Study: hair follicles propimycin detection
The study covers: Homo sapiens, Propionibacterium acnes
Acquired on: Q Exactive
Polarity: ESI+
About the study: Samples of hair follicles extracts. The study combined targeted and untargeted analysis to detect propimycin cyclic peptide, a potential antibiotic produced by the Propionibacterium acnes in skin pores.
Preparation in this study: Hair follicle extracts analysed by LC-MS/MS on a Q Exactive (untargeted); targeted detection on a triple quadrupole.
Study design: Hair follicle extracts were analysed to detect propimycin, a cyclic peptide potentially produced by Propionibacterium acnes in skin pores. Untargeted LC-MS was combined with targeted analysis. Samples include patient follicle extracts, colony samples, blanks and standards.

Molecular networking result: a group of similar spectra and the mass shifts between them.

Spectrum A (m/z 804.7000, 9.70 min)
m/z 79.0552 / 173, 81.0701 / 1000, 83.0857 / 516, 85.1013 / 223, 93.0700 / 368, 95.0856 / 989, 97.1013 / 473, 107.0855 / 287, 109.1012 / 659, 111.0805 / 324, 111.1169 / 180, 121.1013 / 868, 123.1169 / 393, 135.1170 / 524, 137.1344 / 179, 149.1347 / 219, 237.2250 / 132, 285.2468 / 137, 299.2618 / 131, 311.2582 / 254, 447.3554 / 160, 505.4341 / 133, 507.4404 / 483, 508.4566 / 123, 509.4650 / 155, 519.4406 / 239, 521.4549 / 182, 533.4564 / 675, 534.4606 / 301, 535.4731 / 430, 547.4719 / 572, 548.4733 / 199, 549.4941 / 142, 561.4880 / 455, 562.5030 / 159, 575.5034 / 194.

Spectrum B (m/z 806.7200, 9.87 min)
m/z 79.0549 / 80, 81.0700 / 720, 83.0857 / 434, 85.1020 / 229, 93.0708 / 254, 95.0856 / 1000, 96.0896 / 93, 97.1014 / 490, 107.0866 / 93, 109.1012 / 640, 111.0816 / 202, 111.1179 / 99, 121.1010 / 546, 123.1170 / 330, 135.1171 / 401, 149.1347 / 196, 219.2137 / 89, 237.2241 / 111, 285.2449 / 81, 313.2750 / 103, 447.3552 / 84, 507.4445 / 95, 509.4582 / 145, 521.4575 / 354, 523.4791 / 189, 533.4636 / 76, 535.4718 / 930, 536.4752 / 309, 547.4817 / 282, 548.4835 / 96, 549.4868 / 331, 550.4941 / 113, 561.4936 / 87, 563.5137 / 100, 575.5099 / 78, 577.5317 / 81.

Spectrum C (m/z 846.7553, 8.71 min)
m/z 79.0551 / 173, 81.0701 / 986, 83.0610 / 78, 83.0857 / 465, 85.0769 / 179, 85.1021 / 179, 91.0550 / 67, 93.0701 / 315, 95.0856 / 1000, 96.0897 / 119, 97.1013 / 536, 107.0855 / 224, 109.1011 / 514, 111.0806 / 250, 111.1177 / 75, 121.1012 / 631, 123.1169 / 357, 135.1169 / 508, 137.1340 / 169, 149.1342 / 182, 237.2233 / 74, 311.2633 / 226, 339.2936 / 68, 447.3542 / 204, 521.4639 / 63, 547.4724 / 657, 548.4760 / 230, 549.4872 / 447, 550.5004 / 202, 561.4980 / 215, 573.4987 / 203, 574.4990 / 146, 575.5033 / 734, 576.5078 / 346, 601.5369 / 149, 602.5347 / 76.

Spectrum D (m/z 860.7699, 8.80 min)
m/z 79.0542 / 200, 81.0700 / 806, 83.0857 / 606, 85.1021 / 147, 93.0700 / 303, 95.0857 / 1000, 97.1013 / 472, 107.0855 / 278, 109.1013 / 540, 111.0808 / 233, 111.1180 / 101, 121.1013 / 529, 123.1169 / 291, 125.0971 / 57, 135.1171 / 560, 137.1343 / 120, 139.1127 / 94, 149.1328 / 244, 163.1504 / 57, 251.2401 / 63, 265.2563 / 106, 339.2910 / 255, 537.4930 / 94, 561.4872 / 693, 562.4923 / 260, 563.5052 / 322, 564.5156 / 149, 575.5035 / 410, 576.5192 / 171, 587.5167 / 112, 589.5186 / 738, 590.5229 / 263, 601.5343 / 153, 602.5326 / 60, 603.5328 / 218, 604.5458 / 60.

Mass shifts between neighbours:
B to D: +54.0499, +C4H6
C to D: +14.0146, +CH2
A to B: +2.0200, +H2

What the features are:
D: triacylglycerol; TG 51:3; C54H98O6; [M+NH4]+.
B: Ion formula C50H96NO6+; adduct and structure open. Class: Glycerolipids.
C: Ion formula C53H100NO6+; adduct and structure open. Confidence 1.00.
A: Level 4: C50H90O6 | [M+NH4]+.
